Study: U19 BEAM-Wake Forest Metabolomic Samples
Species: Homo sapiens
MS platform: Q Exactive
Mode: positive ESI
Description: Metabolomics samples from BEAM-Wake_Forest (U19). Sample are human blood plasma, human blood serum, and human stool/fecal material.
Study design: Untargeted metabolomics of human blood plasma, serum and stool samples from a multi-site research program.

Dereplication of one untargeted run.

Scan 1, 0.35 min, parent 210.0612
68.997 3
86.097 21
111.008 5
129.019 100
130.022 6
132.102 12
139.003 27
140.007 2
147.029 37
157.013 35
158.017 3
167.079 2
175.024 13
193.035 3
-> Ion formula C6H12NO7+; adduct and structure open.
Peak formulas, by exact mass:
  m/z 175.024 C6H7O6+ loss of H2O + NH3
  m/z 157.013 C6H5O5+ loss of 2 H2O + NH3
  m/z 147.029 C5H7O5+ loss of CH5NO2
  m/z 129.019 C5H5O4+ loss of CH7NO3
  m/z 111.008 C5H3O3+ loss of CH9NO4

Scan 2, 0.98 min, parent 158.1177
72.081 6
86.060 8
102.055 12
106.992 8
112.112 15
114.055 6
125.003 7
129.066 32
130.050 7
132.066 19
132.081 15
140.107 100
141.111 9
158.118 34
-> C8H16NO2+; most likely C8H15NO2 as [M+H]+. No structure assigned.
Peak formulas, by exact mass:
  m/z 158.118 C8H16NO2+ precursor
  m/z 140.107 C8H14NO+ loss of H2O
  m/z 114.055 C5H8NO2+ loss of C3H8
  m/z 112.112 C7H14N+ loss of CH2O2
  m/z 102.055 C4H8NO2+ loss of C4H8
  m/z 86.060 C4H8NO+ loss of C4H8O
  m/z 72.081 C4H10N+ loss of C4H6O2

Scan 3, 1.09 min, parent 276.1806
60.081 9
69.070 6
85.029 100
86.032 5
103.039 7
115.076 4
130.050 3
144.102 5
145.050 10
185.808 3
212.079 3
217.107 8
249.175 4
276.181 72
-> [M+H]+ of CAR 6:0;O, C13H25NO5 (rule-based lipid annotation). Only the carbons, unsaturation and extra oxygens of the chain are known.
Peak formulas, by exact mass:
  m/z 276.181 C13H26NO5+ precursor
  m/z 217.107 C10H17O5+ loss of C3H9N
  m/z 145.050 C6H9O4+
  m/z 144.102 C7H14NO2+
  m/z 115.076 C6H11O2+
  m/z 103.039 C4H7O3+
  m/z 85.029 C4H5O2+
  m/z 69.070 C5H9+
  m/z 60.081 C3H10N+

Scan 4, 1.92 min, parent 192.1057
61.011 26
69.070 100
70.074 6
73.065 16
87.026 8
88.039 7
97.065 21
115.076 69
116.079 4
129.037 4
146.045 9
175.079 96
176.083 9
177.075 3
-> Ion formula C8H18NO2S+; adduct and structure open.
Peak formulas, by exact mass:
  m/z 175.079 C8H15O2S+ loss of NH3
  m/z 115.076 C6H11O2+ loss of C2H7NS
  m/z 97.065 C6H9O+ loss of C2H9NOS
  m/z 88.039 C3H6NO2+
  m/z 87.026 C4H7S+
  m/z 73.065 C4H9O+
  m/z 69.070 C5H9+
  m/z 61.011 C2H5S+

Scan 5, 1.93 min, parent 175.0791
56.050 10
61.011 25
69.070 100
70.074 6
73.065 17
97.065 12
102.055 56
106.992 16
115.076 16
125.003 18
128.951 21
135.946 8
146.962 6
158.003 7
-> Ion formula C8H15O2S+; adduct and structure open. Another ion of the same compound would help confirm this.
Peak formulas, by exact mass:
  m/z 115.076 C6H11O2+ loss of C2H4S
  m/z 97.065 C6H9O+ loss of C2H6OS
  m/z 73.065 C4H9O+
  m/z 69.070 C5H9+
  m/z 61.011 C2H5S+

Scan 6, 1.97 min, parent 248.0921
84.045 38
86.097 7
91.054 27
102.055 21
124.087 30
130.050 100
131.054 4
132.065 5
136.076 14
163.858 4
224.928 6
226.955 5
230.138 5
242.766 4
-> Ion formula C13H14NO4+; adduct and structure open. Likely class: Carboxylic acids and derivatives.
Possible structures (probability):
  N-Phenylacetylglutamic acid, O=C(O)CCC(NC(=O)Cc1ccccc1)C(=O)O as [M+H-H2O]+ (0.30)
  5-oxo-1-(2-phenylacetyl)pyrrolidine-2-carboxylic acid, O=C(O)C1CCC(=O)N1C(=O)Cc1ccccc1 as [M+H]+ (0.04)
  N-(2,6-dioxooxan-3-yl)-2-phenylacetamide, O=C(Cc1ccccc1)NC1CCC(=O)OC1=O as [M+H]+ (0.03)
  not listed (0.63)
Peak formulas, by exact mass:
  m/z 136.076 C8H10NO+
  m/z 132.065 C5H10NO3+
  m/z 130.050 C5H8NO3+
  m/z 102.055 C4H8NO2+
  m/z 91.054 C7H7+
  m/z 84.045 C4H6NO+

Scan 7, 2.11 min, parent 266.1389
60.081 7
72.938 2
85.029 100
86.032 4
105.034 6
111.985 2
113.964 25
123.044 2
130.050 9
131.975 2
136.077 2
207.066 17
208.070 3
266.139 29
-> Ion formula C14H20NO4+; adduct and structure open.
Peak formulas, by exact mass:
  m/z 266.139 C14H20NO4+ precursor
  m/z 207.066 C11H11O4+ loss of C3H9N
  m/z 130.050 C5H8NO3+
  m/z 105.034 C7H5O+
  m/z 85.029 C4H5O2+
  m/z 60.081 C3H10N+

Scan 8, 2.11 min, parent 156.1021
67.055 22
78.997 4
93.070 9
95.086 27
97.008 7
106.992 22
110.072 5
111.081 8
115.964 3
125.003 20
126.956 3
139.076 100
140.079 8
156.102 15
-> Ion formula C8H14NO2+; adduct and structure open.
Peak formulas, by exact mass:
  m/z 156.102 C8H14NO2+ precursor
  m/z 139.076 C8H11O2+ loss of NH3
  m/z 111.081 C7H11O+ loss of CH3NO
  m/z 95.086 C7H11+ loss of CH3NO2
  m/z 93.070 C7H9+ loss of CH5NO2
  m/z 67.055 C5H7+ loss of C3H7NO2

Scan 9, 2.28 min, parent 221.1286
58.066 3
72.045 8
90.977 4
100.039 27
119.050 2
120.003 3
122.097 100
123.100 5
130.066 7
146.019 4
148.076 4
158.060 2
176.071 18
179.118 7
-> C12H17N2O2+; most likely C12H16N2O2 as [M+H]+. No structure assigned. Likely class: Carboxylic acids and derivatives.
Peak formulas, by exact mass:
  m/z 179.118 C10H15N2O+ loss of C2H2O
  m/z 176.071 C10H10NO2+ loss of C2H7N
  m/z 130.066 C9H8N+ loss of C3H9NO2
  m/z 122.097 C8H12N+ loss of C4H5NO2
  m/z 100.039 C4H6NO2+
  m/z 72.045 C3H6NO+

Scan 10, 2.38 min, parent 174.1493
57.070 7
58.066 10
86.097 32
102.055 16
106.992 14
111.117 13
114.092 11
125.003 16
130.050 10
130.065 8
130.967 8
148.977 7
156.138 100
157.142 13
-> C9H20NO2+; most likely C9H19NO2 as [M+H]+. No structure assigned.
Peak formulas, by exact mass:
  m/z 156.138 C9H18NO+ loss of H2O
  m/z 114.092 C6H12NO+ loss of C3H8O
  m/z 111.117 C8H15+ loss of CH5NO2
  m/z 102.055 C4H8NO2+ loss of C5H12
  m/z 86.097 C5H12N+ loss of C4H8O2
  m/z 58.066 C3H8N+
  m/z 57.070 C4H9+

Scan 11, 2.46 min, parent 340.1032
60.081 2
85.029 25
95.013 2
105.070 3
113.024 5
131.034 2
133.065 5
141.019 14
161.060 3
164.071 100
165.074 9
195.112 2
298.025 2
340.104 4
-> Ion formula C15H18NO8+; adduct and structure open. Likely class: Organooxygen compounds.
Peak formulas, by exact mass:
  m/z 340.104 C15H18NO8+ precursor
  m/z 164.071 C9H10NO2+
  m/z 141.019 C6H5O4+
  m/z 133.065 C9H9O+
  m/z 113.024 C5H5O3+
  m/z 85.029 C4H5O2+

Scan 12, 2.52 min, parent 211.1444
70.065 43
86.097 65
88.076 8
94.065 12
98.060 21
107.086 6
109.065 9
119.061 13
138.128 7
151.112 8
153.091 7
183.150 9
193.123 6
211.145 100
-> Ion formula C11H19N2O2+; adduct and structure open.
Peak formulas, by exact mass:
  m/z 211.145 C11H19N2O2+ precursor
  m/z 183.150 C10H19N2O+ loss of CO
  m/z 153.091 C9H13O2+ loss of C2H6N2
  m/z 151.112 C10H15O+ loss of CH4N2O
  m/z 138.128 C9H16N+ loss of C2H3NO2
  m/z 109.065 C7H9O+
  m/z 107.086 C8H11+
  m/z 98.060 C5H8NO+
  m/z 94.065 C6H8N+
  m/z 88.076 C4H10NO+
  m/z 86.097 C5H12N+
  m/z 70.065 C4H8N+

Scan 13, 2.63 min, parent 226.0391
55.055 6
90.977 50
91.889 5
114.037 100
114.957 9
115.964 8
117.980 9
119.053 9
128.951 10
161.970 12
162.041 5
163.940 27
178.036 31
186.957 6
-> C7H16NOS3+; most likely C7H15NOS3 as [M+H]+. No structure assigned.
Possible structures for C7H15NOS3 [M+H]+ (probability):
  methyl N-(4-methylsulfinylbutyl)carbamodithioate, CSC(=S)NCCCCS(C)=O (0.33)
  not listed (0.67)
Peak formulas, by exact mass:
  m/z 178.036 C6H12NOS2+ loss of CH4S
  m/z 162.041 C6H12NS2+ loss of CH4OS
  m/z 119.053 C5H11OS+
  m/z 114.037 C5H8NS+
  m/z 55.055 C4H7+

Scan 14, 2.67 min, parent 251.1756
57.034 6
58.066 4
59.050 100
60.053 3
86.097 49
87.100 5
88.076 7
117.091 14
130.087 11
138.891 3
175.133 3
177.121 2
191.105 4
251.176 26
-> Ion formula C14H23N2O2+; adduct and structure open.
Possible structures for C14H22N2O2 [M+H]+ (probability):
  Lidocaine-N-Oxide, CC[N+]([O-])(CC)CC(=O)Nc1c(C)cccc1C (0.13)
  not listed (0.87)
Peak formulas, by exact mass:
  m/z 251.176 C14H23N2O2+ precursor
  m/z 130.087 C6H12NO2+
  m/z 117.091 C6H13O2+
  m/z 88.076 C4H10NO+
  m/z 86.097 C5H12N+
  m/z 59.050 C3H7O+
  m/z 57.034 C3H5O+

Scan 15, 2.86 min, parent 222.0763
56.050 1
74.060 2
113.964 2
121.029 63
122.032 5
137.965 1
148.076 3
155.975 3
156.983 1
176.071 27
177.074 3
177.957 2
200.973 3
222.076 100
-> C11H12NO4+; most likely C11H11NO4 as [M+H]+. No structure assigned. Likely class: Carboxylic acids and derivatives.
Possible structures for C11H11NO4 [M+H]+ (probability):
  Vulnibactin 2, CC1OC(c2ccccc2O)=NC1C(=O)O (0.39)
  CC1(C(=O)O)COC(c2ccccc2O)=N1 (0.23)
  not listed (0.38)
Peak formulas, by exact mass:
  m/z 222.076 C11H12NO4+ precursor
  m/z 176.071 C10H10NO2+ loss of CH2O2
  m/z 121.029 C7H5O2+

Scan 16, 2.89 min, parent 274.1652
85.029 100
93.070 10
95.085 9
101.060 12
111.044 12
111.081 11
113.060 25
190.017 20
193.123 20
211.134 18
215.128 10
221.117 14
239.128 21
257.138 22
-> Ion formula C13H24NO5+; adduct and structure open.
Peak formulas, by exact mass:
  m/z 257.138 C13H21O5+ loss of NH3
  m/z 239.128 C13H19O4+ loss of H2O + NH3
  m/z 221.117 C13H17O3+ loss of 2 H2O + NH3
  m/z 215.128 C11H19O4+ loss of C2H5NO
  m/z 211.134 C12H19O3+ loss of CH5NO2
  m/z 193.123 C12H17O2+ loss of CH7NO3
  m/z 113.060 C6H9O2+
  m/z 111.081 C7H11O+
  m/z 111.044 C6H7O2+
  m/z 101.060 C5H9O2+
  m/z 95.085 C7H11+
  m/z 93.070 C7H9+
  m/z 85.029 C4H5O2+

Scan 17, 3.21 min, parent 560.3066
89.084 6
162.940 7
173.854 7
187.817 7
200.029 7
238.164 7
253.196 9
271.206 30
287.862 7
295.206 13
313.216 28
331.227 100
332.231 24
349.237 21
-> C27H46NO11+; most likely C27H42O11 as [M+NH4]+. No structure assigned. Likely class: Steroids and steroid derivatives.
Possible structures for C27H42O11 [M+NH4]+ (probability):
  Cortolone-3-glucuronide, CC12CC(OC3OC(C(=O)O)C(O)C(O)C3O)CCC1CCC1C2C(=O)CC2(C)C1CCC2(O)C(O)CO (0.44)
  CC12CCC(OC3OC(C(=O)O)C(O)C(O)C3O)CC1CCC1C2C(=O)CC2(C)C1CCC2(O)C(O)CO (0.18)
  not listed (0.38)
Peak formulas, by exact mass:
  m/z 349.237 C21H33O4+
  m/z 331.227 C21H31O3+
  m/z 295.206 C21H27O+
  m/z 271.206 C19H27O+
  m/z 253.196 C19H25+

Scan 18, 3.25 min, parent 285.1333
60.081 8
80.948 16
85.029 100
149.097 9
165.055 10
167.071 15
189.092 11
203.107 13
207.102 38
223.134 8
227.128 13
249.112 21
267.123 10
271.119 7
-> C14H21O6+; most likely C14H20O6 as [M+H]+. No structure assigned.
Possible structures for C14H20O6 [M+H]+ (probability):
  Cc1c(CCCC(C)O)oc(CCC(=O)O)c1C(=O)O (0.11)
  not listed (0.89)
Peak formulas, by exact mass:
  m/z 271.119 C13H19O6+ loss of CH2
  m/z 267.123 C14H19O5+ loss of H2O
  m/z 249.112 C14H17O4+ loss of 2 H2O
  m/z 227.128 C12H19O4+ loss of C2H2O2
  m/z 223.134 C13H19O3+ loss of CH2O3
  m/z 207.102 C12H15O3+ loss of C2H6O3
  m/z 203.107 C13H15O2+ loss of CH6O4
  m/z 189.092 C12H13O2+ loss of C2H8O4
  m/z 167.071 C9H11O3+
  m/z 165.055 C9H9O3+
  m/z 149.097 C10H13O+
  m/z 85.029 C4H5O2+

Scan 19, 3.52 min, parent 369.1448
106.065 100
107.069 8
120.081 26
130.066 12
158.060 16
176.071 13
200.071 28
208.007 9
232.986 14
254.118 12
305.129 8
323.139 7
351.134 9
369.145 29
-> C20H21N2O5+; most likely C20H20N2O5 as [M+H]+. No structure assigned. Likely class: Carboxylic acids and derivatives.
Possible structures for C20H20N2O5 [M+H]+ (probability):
  O=C(O)CC(N=Cc1ccccc1)C(=O)NC(Cc1ccccc1)C(=O)O (in silico) (0.13)
  O=C(O)CC1NC(c2ccccc2)N(C(Cc2ccccc2)C(=O)O)C1=O (in silico) (0.05)
  not listed (0.82)
Peak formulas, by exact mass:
  m/z 369.145 C20H21N2O5+ precursor
  m/z 351.134 C20H19N2O4+ loss of H2O
  m/z 323.139 C19H19N2O3+ loss of CH2O2
  m/z 305.129 C19H17N2O2+ loss of CH2O2 + H2O
  m/z 254.118 C16H16NO2+
  m/z 200.071 C12H10NO2+
  m/z 176.071 C10H10NO2+
  m/z 158.060 C10H8NO+
  m/z 130.066 C9H8N+
  m/z 120.081 C8H10N+
  m/z 106.065 C7H8N+

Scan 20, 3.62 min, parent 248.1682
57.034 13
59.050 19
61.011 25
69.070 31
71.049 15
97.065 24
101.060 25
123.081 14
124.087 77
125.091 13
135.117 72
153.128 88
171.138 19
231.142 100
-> Ion formula C12H26NO2S+; adduct and structure open.
Peak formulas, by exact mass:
  m/z 231.142 C12H23O2S+ loss of NH3
  m/z 171.138 C10H19O2+ loss of C2H7NS
  m/z 153.128 C10H17O+ loss of C2H9NOS
  m/z 135.117 C10H15+
  m/z 123.081 C8H11O+
  m/z 101.060 C5H9O2+
  m/z 97.065 C6H9O+
  m/z 71.049 C4H7O+
  m/z 69.070 C5H9+
  m/z 61.011 C2H5S+
  m/z 59.050 C3H7O+
  m/z 57.034 C3H5O+

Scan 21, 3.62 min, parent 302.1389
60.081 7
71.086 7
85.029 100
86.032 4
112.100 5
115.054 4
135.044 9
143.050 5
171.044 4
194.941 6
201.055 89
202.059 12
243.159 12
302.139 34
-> Ion formula C17H20NO4+; adduct and structure open. Likely class: Benzodioxoles.
Peak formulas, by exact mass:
  m/z 302.139 C17H20NO4+ precursor
  m/z 201.055 C12H9O3+
  m/z 171.044 C11H7O2+
  m/z 143.050 C10H7O+
  m/z 135.044 C8H7O2+
  m/z 85.029 C4H5O2+
  m/z 71.086 C5H11+
  m/z 60.081 C3H10N+

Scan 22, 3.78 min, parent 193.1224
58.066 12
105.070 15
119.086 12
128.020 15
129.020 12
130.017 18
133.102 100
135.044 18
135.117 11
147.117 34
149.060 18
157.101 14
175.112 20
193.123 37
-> Ion formula C12H17O2+; adduct and structure open.
Peak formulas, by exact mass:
  m/z 193.123 C12H17O2+ precursor
  m/z 175.112 C12H15O+ loss of H2O
  m/z 157.101 C12H13+ loss of 2 H2O
  m/z 149.060 C9H9O2+ loss of C3H8
  m/z 147.117 C11H15+ loss of CH2O2
  m/z 135.117 C10H15+ loss of C2H2O2
  m/z 135.044 C8H7O2+ loss of C4H10
  m/z 133.102 C10H13+ loss of C2H4O2
  m/z 119.086 C9H11+ loss of C3H6O2
  m/z 105.070 C8H9+ loss of C4H8O2

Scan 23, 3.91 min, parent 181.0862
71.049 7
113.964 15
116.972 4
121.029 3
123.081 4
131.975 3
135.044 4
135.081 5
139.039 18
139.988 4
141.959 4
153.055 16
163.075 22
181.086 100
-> Ion formula C10H13O3+; adduct and structure open.
Peak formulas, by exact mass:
  m/z 181.086 C10H13O3+ precursor
  m/z 163.075 C10H11O2+ loss of H2O
  m/z 153.055 C8H9O3+ loss of C2H4
  m/z 139.039 C7H7O3+ loss of C3H6
  m/z 135.081 C9H11O+ loss of CH2O2
  m/z 135.044 C8H7O2+ loss of C2H6O
  m/z 123.081 C8H11O+ loss of C2H2O2
  m/z 121.029 C7H5O2+ loss of C3H8O
  m/z 71.049 C4H7O+

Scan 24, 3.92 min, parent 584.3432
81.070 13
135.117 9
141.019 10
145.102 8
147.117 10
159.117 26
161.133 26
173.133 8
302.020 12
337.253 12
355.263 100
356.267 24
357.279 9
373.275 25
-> C30H50NO10+; most likely C30H46O10 as [M+NH4]+. No structure assigned. Likely class: Steroids and steroid derivatives.
Peak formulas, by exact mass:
  m/z 373.275 C24H37O3+
  m/z 357.279 C24H37O2+
  m/z 355.263 C24H35O2+
  m/z 173.133 C13H17+
  m/z 161.133 C12H17+
  m/z 159.117 C12H15+
  m/z 147.117 C11H15+
  m/z 145.102 C11H13+
  m/z 141.019 C6H5O4+
  m/z 135.117 C10H15+
  m/z 81.070 C6H9+

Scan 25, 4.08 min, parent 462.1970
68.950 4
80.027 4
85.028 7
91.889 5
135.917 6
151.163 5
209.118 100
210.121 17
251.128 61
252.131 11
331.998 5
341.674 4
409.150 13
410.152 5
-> C20H32NO11+; most likely C20H28O11 as [M+NH4]+. No structure assigned.
Peak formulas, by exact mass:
  m/z 409.150 C20H25O9+ loss of 2 H2O + NH3
  m/z 251.128 C14H19O4+
  m/z 209.118 C12H17O3+
  m/z 85.028 C4H5O2+

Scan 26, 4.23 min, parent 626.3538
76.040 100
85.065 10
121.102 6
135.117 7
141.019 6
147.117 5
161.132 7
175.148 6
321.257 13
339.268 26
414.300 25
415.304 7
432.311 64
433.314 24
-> C32H52NO11+; most likely C32H51NO11 as [M+H]+. No structure assigned. Likely class: Steroids and steroid derivatives.
Possible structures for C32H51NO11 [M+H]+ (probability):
  Glycochenodeoxycholic acid 3-glucuronide, CC(CCC(=O)NCC(=O)O)C1CCC2C3C(O)CC4CC(OC5OC(C(=O)O)C(O)C(O)C5O)CCC4(C)C3CCC12C (0.17)
  CC(CCC(=O)NCC(=O)O)C1CCC2C3CCC4CC(OC5OC(C(=O)O)C(O)C(O)C5O)CCC4(C)C3CC(O)C12C (in silico) (0.12)
  not listed (0.71)
Peak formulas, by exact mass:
  m/z 432.311 C26H42NO4+
  m/z 414.300 C26H40NO3+
  m/z 339.268 C24H35O+
  m/z 321.257 C24H33+
  m/z 175.148 C13H19+
  m/z 161.132 C12H17+
  m/z 147.117 C11H15+
  m/z 141.019 C6H5O4+
  m/z 135.117 C10H15+
  m/z 121.102 C9H13+
  m/z 85.065 C5H9O+
  m/z 76.040 C2H6NO2+

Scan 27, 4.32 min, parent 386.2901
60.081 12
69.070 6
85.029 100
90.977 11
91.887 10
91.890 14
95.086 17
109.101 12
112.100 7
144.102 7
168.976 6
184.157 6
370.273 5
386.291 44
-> Fragments are those of a acylcarnitine. Mass fits CAR 14:1;O, C21H39NO5, as [M+H]+.
Peak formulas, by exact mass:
  m/z 386.291 C21H40NO5+ precursor
  m/z 144.102 C7H14NO2+
  m/z 109.101 C8H13+
  m/z 95.086 C7H11+
  m/z 85.029 C4H5O2+
  m/z 69.070 C5H9+
  m/z 60.081 C3H10N+

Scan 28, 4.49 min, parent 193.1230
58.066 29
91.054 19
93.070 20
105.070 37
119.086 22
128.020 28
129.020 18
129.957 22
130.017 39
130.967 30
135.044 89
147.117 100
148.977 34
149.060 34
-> Ion formula C12H17O2+; adduct and structure open.
Possible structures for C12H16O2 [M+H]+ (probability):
  Senkyunolide A, CCCCC1OC(=O)C2=C1CCC=C2 (0.08)
  ibufenac, CC(C)Cc1ccc(CC(=O)O)cc1 (0.05)
  not listed (0.87)
Peak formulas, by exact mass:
  m/z 149.060 C9H9O2+ loss of C3H8
  m/z 147.117 C11H15+ loss of CH2O2
  m/z 135.044 C8H7O2+ loss of C4H10
  m/z 119.086 C9H11+ loss of C3H6O2
  m/z 105.070 C8H9+ loss of C4H8O2
  m/z 93.070 C7H9+
  m/z 91.054 C7H7+

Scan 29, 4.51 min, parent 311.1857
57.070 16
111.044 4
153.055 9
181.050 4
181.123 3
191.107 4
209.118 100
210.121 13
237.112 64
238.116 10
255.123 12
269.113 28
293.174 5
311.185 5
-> Best ion formula, uncertain: C17H27O5+.
Peak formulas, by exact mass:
  m/z 311.185 C17H27O5+ precursor
  m/z 293.174 C17H25O4+ loss of H2O
  m/z 255.123 C13H19O5+ loss of C4H8
  m/z 237.112 C13H17O4+ loss of C4H10O
  m/z 209.118 C12H17O3+
  m/z 181.050 C9H9O4+
  m/z 153.055 C8H9O3+
  m/z 57.070 C4H9+

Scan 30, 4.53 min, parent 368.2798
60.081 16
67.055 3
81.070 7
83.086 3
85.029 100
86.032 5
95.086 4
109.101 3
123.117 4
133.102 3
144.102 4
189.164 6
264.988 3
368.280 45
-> Ion formula C21H38NO4+; adduct and structure open. Likely class: Fatty Acyls.
Peak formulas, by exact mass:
  m/z 368.280 C21H38NO4+ precursor
  m/z 189.164 C14H21+
  m/z 144.102 C7H14NO2+
  m/z 123.117 C9H15+
  m/z 85.029 C4H5O2+
  m/z 81.070 C6H9+
  m/z 60.081 C3H10N+

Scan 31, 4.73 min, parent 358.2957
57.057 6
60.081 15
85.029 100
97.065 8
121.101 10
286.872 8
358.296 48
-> Ion formula C20H40NO4+; adduct and structure open.
Peak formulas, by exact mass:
  m/z 358.296 C20H40NO4+ precursor
  m/z 121.101 C9H13+
  m/z 97.065 C6H9O+
  m/z 85.029 C4H5O2+
  m/z 60.081 C3H10N+

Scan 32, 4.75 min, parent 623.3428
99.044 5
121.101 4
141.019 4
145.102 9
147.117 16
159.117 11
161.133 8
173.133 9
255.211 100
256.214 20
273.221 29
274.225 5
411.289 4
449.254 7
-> C33H51O11+; most likely C33H50O11 as [M+H]+. No structure assigned. Likely class: Steroids and steroid derivatives.
Possible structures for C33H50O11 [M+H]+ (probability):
  CC1C2C(CC3C4CCC5CC(OC6OC(C(=O)O)C(O)C(O)C6O)CCC5(C)C4CCC32C)OC12CCC(C(=O)O)CO2 (in silico) (0.14)
  not listed (0.86)
Peak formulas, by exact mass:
  m/z 449.254 C25H37O7+
  m/z 273.221 C19H29O+
  m/z 255.211 C19H27+
  m/z 173.133 C13H17+
  m/z 161.133 C12H17+
  m/z 159.117 C12H15+
  m/z 147.117 C11H15+
  m/z 145.102 C11H13+
  m/z 141.019 C6H5O4+
  m/z 99.044 C5H7O2+

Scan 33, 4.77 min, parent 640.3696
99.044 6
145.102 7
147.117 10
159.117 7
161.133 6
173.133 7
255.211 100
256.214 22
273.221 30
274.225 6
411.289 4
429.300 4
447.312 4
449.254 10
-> C33H54NO11+; most likely C33H50O11 as [M+NH4]+. No structure assigned. Likely class: Steroids and steroid derivatives.
Peak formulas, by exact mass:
  m/z 449.254 C25H37O7+
  m/z 447.312 C27H43O5+
  m/z 429.300 C27H41O4+
  m/z 411.289 C27H39O3+
  m/z 273.221 C19H29O+
  m/z 255.211 C19H27+
  m/z 173.133 C13H17+
  m/z 161.133 C12H17+
  m/z 159.117 C12H15+
  m/z 147.117 C11H15+
  m/z 145.102 C11H13+
  m/z 99.044 C5H7O2+
